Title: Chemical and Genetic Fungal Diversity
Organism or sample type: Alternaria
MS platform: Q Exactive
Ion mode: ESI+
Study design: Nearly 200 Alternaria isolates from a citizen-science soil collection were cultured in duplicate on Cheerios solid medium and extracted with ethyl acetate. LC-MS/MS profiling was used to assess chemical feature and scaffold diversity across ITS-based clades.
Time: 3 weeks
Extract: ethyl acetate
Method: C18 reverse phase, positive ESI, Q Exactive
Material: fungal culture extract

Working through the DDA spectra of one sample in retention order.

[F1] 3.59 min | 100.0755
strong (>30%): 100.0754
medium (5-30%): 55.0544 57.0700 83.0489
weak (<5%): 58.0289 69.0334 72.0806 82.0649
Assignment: Ion formula C5H10NO+; adduct and structure open. (p = 1.00).
Assigned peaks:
- 55.0544 C4H7+ (CH3NO lost)
- 57.0700 C4H9+ (HNCO lost)
- 58.0289 C2H4NO+ (C3H6 lost)
- 69.0334 C4H5O+ (CH5N lost)
- 72.0806 C4H10N+ (CO lost)
- 82.0649 C5H8N+ (H2O lost)
- 83.0489 C5H7O+ (NH3 lost)
- 100.0754 C5H10NO+ (precursor)

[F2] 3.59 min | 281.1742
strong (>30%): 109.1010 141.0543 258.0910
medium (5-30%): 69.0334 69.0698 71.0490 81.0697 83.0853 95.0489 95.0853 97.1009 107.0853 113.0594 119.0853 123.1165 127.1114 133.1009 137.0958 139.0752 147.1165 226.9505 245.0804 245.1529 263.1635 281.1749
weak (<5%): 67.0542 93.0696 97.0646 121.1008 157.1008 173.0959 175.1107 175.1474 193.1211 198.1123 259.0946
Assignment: Ion formula C16H25O4+; adduct and structure open. (p = 1.00).
Assigned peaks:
- 67.0542 C5H7+
- 69.0334 C4H5O+
- 69.0698 C5H9+
- 71.0490 C4H7O+
- 81.0697 C6H9+
- 83.0853 C6H11+ (C10H14O4 lost)
- 93.0696 C7H9+ (C9H16O4 lost)
- 95.0489 C6H7O+ (C10H18O3 lost)
- 95.0853 C7H11+ (C9H14O4 lost)
- 97.0646 C6H9O+ (C10H16O3 lost)
- 97.1009 C7H13+ (C9H12O4 lost)
- 107.0853 C8H11+ (C8H14O4 lost)
- 109.1010 C8H13+ (C8H12O4 lost)
- 113.0594 C6H9O2+ (C10H16O2 lost)
- 119.0853 C9H11+ (C7H14O4 lost)
- 121.1008 C9H13+ (C7H12O4 lost)
- 123.1165 C9H15+ (C7H10O4 lost)
- 127.1114 C8H15O+ (C8H10O3 lost)
- 133.1009 C10H13+ (C6H12O4 lost)
- 137.0958 C9H13O+ (C7H12O3 lost)
- 139.0752 C8H11O2+ (C8H14O2 lost)
- 141.0543 C7H9O3+ (C9H16O lost)
- 147.1165 C11H15+ (C5H10O4 lost)
- 175.1107 C12H15O+ (C4H10O3 lost)
- 175.1474 C13H19+ (C3H6O4 lost)
- 193.1211 C12H17O2+ (C4H8O2 lost)
- 245.1529 C16H21O2+ (2 H2O lost)
- 263.1635 C16H23O3+ (H2O lost)
- 281.1749 C16H25O4+ (precursor)

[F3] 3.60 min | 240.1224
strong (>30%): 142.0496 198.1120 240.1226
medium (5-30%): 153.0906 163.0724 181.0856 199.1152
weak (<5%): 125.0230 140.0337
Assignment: C12H18NO4+; most likely C12H17NO4 as [M+H]+. No structure assigned. (p = 0.93).
Assigned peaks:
- 125.0230 C6H5O3+ (C6H13NO lost)
- 140.0337 C6H6NO3+ (C6H12O lost)
- 142.0496 C6H8NO3+ (C6H10O lost)
- 153.0906 C9H13O2+ (C3H5NO2 lost)
- 181.0856 C10H13O3+ (C2H5NO lost)
- 198.1120 C10H16NO3+ (C2H2O lost)
- 240.1226 C12H18NO4+ (precursor)
Chance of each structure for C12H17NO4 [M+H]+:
- Dihydroisoflavipucine, Cc1cc2c(c(=O)[nH]1)OC(C(O)CC(C)C)O2: 11%
- none of these: 89%

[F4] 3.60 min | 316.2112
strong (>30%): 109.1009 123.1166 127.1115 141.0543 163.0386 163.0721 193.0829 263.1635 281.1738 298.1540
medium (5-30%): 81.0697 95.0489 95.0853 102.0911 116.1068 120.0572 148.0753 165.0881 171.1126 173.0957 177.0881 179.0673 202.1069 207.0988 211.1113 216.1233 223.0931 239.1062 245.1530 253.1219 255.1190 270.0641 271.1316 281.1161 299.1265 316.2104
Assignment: Ion formula C16H30NO5+; adduct and structure open. (p = 1.00).
Assigned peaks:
- 81.0697 C6H9+
- 95.0489 C6H7O+
- 95.0853 C7H11+
- 109.1009 C8H13+
- 120.0572 C8H8O+•
- 123.1166 C9H15+ (C7H15NO5 lost)
- 127.1115 C8H15O+ (C8H15NO4 lost)
- 141.0543 C7H9O3+ (C9H21NO2 lost)
- 163.0386 C9H7O3+ (C7H23NO2 lost)
- 173.0957 C12H13O+ (C4H17NO4 lost)
- 202.1069 C9H16NO4+ (C7H14O lost)
- 216.1233 C10H18NO4+ (C6H12O lost)
- 245.1530 C16H21O2+ (H9NO3 lost)
- 263.1635 C16H23O3+ (2 H2O + NH3 lost)
- 281.1738 C16H25O4+ (H2O + NH3 lost)
- 316.2104 C16H30NO5+ (precursor)

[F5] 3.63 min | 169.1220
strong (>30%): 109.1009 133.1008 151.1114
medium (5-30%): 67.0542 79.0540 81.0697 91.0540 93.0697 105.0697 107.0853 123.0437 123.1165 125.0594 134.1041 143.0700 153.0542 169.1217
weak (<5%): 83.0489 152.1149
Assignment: Ion formula C10H17O2+; adduct and structure open. (p = 1.00).
Assigned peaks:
- 67.0542 C5H7+ (C5H10O2 lost)
- 79.0540 C6H7+ (C4H10O2 lost)
- 81.0697 C6H9+ (C4H8O2 lost)
- 83.0489 C5H7O+ (C5H10O lost)
- 91.0540 C7H7+ (C3H10O2 lost)
- 93.0697 C7H9+ (C3H8O2 lost)
- 105.0697 C8H9+ (C2H8O2 lost)
- 107.0853 C8H11+ (C2H6O2 lost)
- 109.1009 C8H13+ (C2H4O2 lost)
- 123.1165 C9H15+ (CH2O2 lost)
- 125.0594 C7H9O2+ (C3H8 lost)
- 133.1008 C10H13+ (2 H2O lost)
- 151.1114 C10H15O+ (H2O lost)
- 169.1217 C10H17O2+ (precursor)

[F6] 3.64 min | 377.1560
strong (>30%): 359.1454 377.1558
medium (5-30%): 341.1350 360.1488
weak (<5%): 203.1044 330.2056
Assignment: C18H26NaO7+; most likely C18H26O7 as [M+Na]+. No structure assigned. (p = 0.96).
Assigned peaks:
- 203.1044 C11H16NaO2+ (C7H10O5 lost)
- 359.1454 C18H24NaO6+ (H2O lost)
- 377.1558 C18H26NaO7+ (precursor)

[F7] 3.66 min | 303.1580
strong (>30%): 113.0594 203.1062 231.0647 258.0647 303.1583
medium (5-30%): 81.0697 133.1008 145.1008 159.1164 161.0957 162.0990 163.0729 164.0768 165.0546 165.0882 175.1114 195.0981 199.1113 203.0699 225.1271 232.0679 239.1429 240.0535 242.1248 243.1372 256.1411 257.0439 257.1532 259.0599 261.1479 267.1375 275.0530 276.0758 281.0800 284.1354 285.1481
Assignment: Ion formula C18H23O4+; adduct and structure open. (p = 0.99).
Assigned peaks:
- 81.0697 C6H9+
- 113.0594 C6H9O2+ (C12H14O2 lost)
- 133.1008 C10H13+ (C8H10O4 lost)
- 145.1008 C11H13+ (C7H10O4 lost)
- 159.1164 C12H15+ (C6H8O4 lost)
- 161.0957 C11H13O+ (C7H10O3 lost)
- 165.0546 C9H9O3+ (C9H14O lost)
- 175.1114 C12H15O+ (C6H8O3 lost)
- 199.1113 C14H15O+ (C4H8O3 lost)
- 203.0699 C12H11O3+ (C6H12O lost)
- 203.1062 C13H15O2+ (C5H8O2 lost)
- 225.1271 C16H17O+ (C2H6O3 lost)
- 231.0647 C13H11O4+ (C5H12 lost)
- 239.1429 C17H19O+ (CH2O2 + H2O lost)
- 243.1372 C16H19O2+ (C2H4O2 lost)
- 257.1532 C17H21O2+ (CH2O2 lost)
- 261.1479 C16H21O3+ (C2H2O lost)
- 267.1375 C18H19O2+ (2 H2O lost)
- 285.1481 C18H21O3+ (H2O lost)
- 303.1583 C18H23O4+ (precursor)

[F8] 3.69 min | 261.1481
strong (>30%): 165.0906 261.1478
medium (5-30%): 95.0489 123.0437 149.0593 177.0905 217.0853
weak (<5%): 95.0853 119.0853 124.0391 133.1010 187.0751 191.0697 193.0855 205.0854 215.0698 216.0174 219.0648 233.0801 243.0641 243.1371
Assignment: Ion formula C16H21O3+; adduct and structure open. (p = 0.99).
Assigned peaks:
- 95.0489 C6H7O+ (C10H14O2 lost)
- 95.0853 C7H11+ (C9H10O3 lost)
- 119.0853 C9H11+ (C7H10O3 lost)
- 123.0437 C7H7O2+ (C9H14O lost)
- 133.1010 C10H13+ (C6H8O3 lost)
- 149.0593 C9H9O2+ (C7H12O lost)
- 165.0906 C10H13O2+ (C6H8O lost)
- 177.0905 C11H13O2+ (C5H8O lost)
- 187.0751 C12H11O2+ (C4H10O lost)
- 191.0697 C11H11O3+ (C5H10 lost)
- 193.0855 C11H13O3+ (C5H8 lost)
- 205.0854 C12H13O3+ (C4H8 lost)
- 217.0853 C13H13O3+ (C3H8 lost)
- 243.1371 C16H19O2+ (H2O lost)
- 261.1478 C16H21O3+ (precursor)

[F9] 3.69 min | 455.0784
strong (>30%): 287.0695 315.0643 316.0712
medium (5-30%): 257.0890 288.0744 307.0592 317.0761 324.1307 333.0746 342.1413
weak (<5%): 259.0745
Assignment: Unassigned.

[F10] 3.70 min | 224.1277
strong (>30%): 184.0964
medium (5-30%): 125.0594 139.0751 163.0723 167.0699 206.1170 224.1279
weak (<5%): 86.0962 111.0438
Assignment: Ion formula C12H18NO3+; adduct and structure open. (p = 1.00).
Assigned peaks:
- 86.0962 C5H12N+ (C7H6O3 lost)
- 111.0438 C6H7O2+ (C6H11NO lost)
- 125.0594 C7H9O2+ (C5H9NO lost)
- 139.0751 C8H11O2+ (C4H7NO lost)
- 167.0699 C9H11O3+ (C3H7N lost)
- 184.0964 C9H14NO3+ (C3H4 lost)
- 206.1170 C12H16NO2+ (H2O lost)
- 224.1279 C12H18NO3+ (precursor)

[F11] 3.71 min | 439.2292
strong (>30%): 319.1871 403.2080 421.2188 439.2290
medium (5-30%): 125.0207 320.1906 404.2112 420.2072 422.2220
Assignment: C21H36NaO8+; most likely C21H36O8 as [M+Na]+. No structure assigned. (p = 0.95).
Assigned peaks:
- 125.0207 C4H6NaO3+
- 319.1871 C17H28NaO4+ (C4H8O4 lost)
- 421.2188 C21H34NaO7+ (H2O lost)
- 439.2290 C21H36NaO8+ (precursor)
Chance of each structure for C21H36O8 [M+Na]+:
- CC1CC2(CO2)C(O)C(C)C(O)C(C)C(=O)OC(C(C)O)C(C)C(O)C(C)C1=O: 12%
- CCC1OC(=O)C(C)C(O)C(C)C(=O)C(C)(O)CC(C)C(=O)C(C)C(O)C1(C)O (in silico): 4%
- none of these: 84%

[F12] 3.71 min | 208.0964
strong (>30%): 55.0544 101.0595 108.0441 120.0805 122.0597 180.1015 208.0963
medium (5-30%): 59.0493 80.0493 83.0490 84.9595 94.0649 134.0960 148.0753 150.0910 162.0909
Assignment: Ion formula C11H14NO3+; adduct and structure open. (p = 0.99).
Assigned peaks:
- 55.0544 C4H7+ (C7H7NO3 lost)
- 59.0493 C3H7O+ (C8H7NO2 lost)
- 80.0493 C5H6N+ (C6H8O3 lost)
- 83.0490 C5H7O+ (C6H7NO2 lost)
- 94.0649 C6H8N+ (C5H6O3 lost)
- 101.0595 C5H9O2+ (C6H5NO lost)
- 108.0441 C6H6NO+ (C5H8O2 lost)
- 120.0805 C8H10N+ (C3H4O3 lost)
- 122.0597 C7H8NO+ (C4H6O2 lost)
- 134.0960 C9H12N+ (C2H2O3 lost)
- 148.0753 C9H10NO+ (C2H4O2 lost)
- 150.0910 C9H12NO+ (C2H2O2 lost)
- 162.0909 C10H12NO+ (CH2O2 lost)
- 180.1015 C10H14NO2+ (CO lost)
- 208.0963 C11H14NO3+ (precursor)

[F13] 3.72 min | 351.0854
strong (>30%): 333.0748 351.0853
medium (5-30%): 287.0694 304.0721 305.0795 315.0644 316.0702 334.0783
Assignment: C20H15O6+; most likely C20H14O6 as [M+H]+. No structure assigned. (p = 0.88).
Assigned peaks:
- 287.0694 C19H11O3+ (CH2O2 + H2O lost)
- 304.0721 C19H12O4+•
- 305.0795 C19H13O4+ (CH2O2 lost)
- 315.0644 C20H11O4+ (2 H2O lost)
- 333.0748 C20H13O5+ (H2O lost)
- 351.0853 C20H15O6+ (precursor)
Chance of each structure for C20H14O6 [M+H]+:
- 4,7,8,9,10-pentahydroxy-8,9-dihydro-7H-perylen-3-one, O=C1C=Cc2c3ccc(O)c4c3c(c3ccc(O)c1c23)C(O)C(O)C4O: 23%
- Stemphyltoxin II, O=C1CCC2(O)c3c(ccc(O)c31)-c1ccc(O)c3c1C2C1OC1C3=O: 20%
- Alteichin, O=C1CC(O)C2c3c(ccc(O)c31)-c1ccc(O)c3c1C2(O)C=CC3=O: 16%
- none of these: 41%

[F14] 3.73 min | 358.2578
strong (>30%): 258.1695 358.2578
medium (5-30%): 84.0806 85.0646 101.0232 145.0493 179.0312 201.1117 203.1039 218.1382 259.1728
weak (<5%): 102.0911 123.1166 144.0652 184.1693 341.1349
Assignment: C19H36NO5+; most likely C19H35NO5 as [M+H]+. No structure assigned. (p = 0.98).
Assigned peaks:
- 84.0806 C5H10N+
- 85.0646 C5H9O+
- 101.0232 C4H5O3+
- 102.0911 C5H12NO+
- 123.1166 C9H15+
- 144.0652 C6H10NO3+
- 145.0493 C6H9O4+
- 184.1693 C11H22NO+ (C8H14O4 lost)
- 201.1117 C10H17O4+ (C9H19NO lost)
- 218.1382 C10H20NO4+ (C9H16O lost)
- 258.1695 C13H24NO4+ (C6H12O lost)
- 358.2578 C19H36NO5+ (precursor)
Chance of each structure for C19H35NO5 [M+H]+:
- CCCCOC(=O)CCC(=O)OCCN1C(C)(C)CC(O)CC1(C)C (in silico): 20%
- CC(C)COC(=O)CCC(=O)OCCN1C(C)(C)CC(O)CC1(C)C (in silico): 3%
- none of these: 77%

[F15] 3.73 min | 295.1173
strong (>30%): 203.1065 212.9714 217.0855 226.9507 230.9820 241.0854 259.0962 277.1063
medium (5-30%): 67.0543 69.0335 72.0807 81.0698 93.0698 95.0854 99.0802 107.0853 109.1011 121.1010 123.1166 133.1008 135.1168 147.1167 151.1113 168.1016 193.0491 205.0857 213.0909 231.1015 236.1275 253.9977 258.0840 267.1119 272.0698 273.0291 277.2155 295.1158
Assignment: C15H19O6+; most likely C15H18O6 as [M+H]+. No structure assigned. (p = 0.99).
Assigned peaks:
- 67.0543 C5H7+
- 69.0335 C4H5O+
- 81.0698 C6H9+
- 93.0698 C7H9+
- 95.0854 C7H11+
- 99.0802 C6H11O+ (C9H8O5 lost)
- 107.0853 C8H11+ (C7H8O6 lost)
- 109.1011 C8H13+ (C7H6O6 lost)
- 121.1010 C9H13+ (C6H6O6 lost)
- 123.1166 C9H15+ (C6H4O6 lost)
- 133.1008 C10H13+ (C5H6O6 lost)
- 135.1168 C10H15+ (C5H4O6 lost)
- 147.1167 C11H15+ (C4H4O6 lost)
- 151.1113 C10H15O+ (C5H4O5 lost)
- 193.0491 C10H9O4+ (C5H10O2 lost)
- 203.1065 C13H15O2+ (C2H4O4 lost)
- 205.0857 C12H13O3+ (C3H6O3 lost)
- 213.0909 C14H13O2+ (CH6O4 lost)
- 217.0855 C13H13O3+ (C2H6O3 lost)
- 231.1015 C14H15O3+ (CH2O2 + H2O lost)
- 241.0854 C15H13O3+ (3 H2O lost)
- 259.0962 C15H15O4+ (2 H2O lost)
- 277.1063 C15H17O5+ (H2O lost)
- 295.1158 C15H19O6+ (precursor)

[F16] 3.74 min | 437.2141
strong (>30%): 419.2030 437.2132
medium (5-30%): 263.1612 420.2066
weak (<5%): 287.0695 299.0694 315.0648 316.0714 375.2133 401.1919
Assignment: C21H34NaO8+; most likely C21H34O8 as [M+Na]+. No structure assigned. (p = 0.95).
Assigned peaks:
- 263.1612 C14H24NaO3+ (C7H10O5 lost)
- 375.2133 C20H32NaO5+ (CH2O3 lost)
- 419.2030 C21H32NaO7+ (H2O lost)
- 437.2132 C21H34NaO8+ (precursor)

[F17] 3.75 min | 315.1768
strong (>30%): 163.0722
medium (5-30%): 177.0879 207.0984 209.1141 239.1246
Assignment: Ion formula C12H23N6O4+; adduct and structure open. Another ion of the same compound would help confirm this. (p = 0.92).
Assigned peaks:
- 163.0722 C6H7N6+ (C6H16O4 lost)
- 209.1141 C8H13N6O+ (C4H10O3 lost)
- 239.1246 C9H15N6O2+ (C3H8O2 lost)

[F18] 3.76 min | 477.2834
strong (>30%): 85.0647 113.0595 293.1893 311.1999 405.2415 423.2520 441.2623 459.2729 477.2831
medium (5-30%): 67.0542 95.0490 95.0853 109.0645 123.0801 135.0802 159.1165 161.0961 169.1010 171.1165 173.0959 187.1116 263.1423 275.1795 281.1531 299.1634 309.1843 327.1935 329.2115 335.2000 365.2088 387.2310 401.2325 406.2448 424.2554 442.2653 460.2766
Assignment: Ion formula C27H41O7+; adduct and structure open. (p = 0.95).
Assigned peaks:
- 67.0542 C5H7+
- 85.0647 C5H9O+
- 95.0490 C6H7O+
- 95.0853 C7H11+
- 109.0645 C7H9O+
- 113.0595 C6H9O2+
- 123.0801 C8H11O+
- 135.0802 C9H11O+
- 159.1165 C12H15+
- 161.0961 C11H13O+
- 169.1010 C13H13+
- 171.1165 C13H15+
- 173.0959 C12H13O+
- 187.1116 C13H15O+
- 299.1634 C19H23O3+ (C8H18O4 lost)
- 311.1999 C21H27O2+ (C6H14O5 lost)
- 329.2115 C21H29O3+ (C6H12O4 lost)
- 387.2310 C27H31O2+ (H10O5 lost)
- 401.2325 C24H33O5+ (C3H8O2 lost)
- 405.2415 C27H33O3+ (H8O4 lost)
- 423.2520 C27H35O4+ (3 H2O lost)
- 441.2623 C27H37O5+ (2 H2O lost)
- 459.2729 C27H39O6+ (H2O lost)
- 477.2831 C27H41O7+ (precursor)
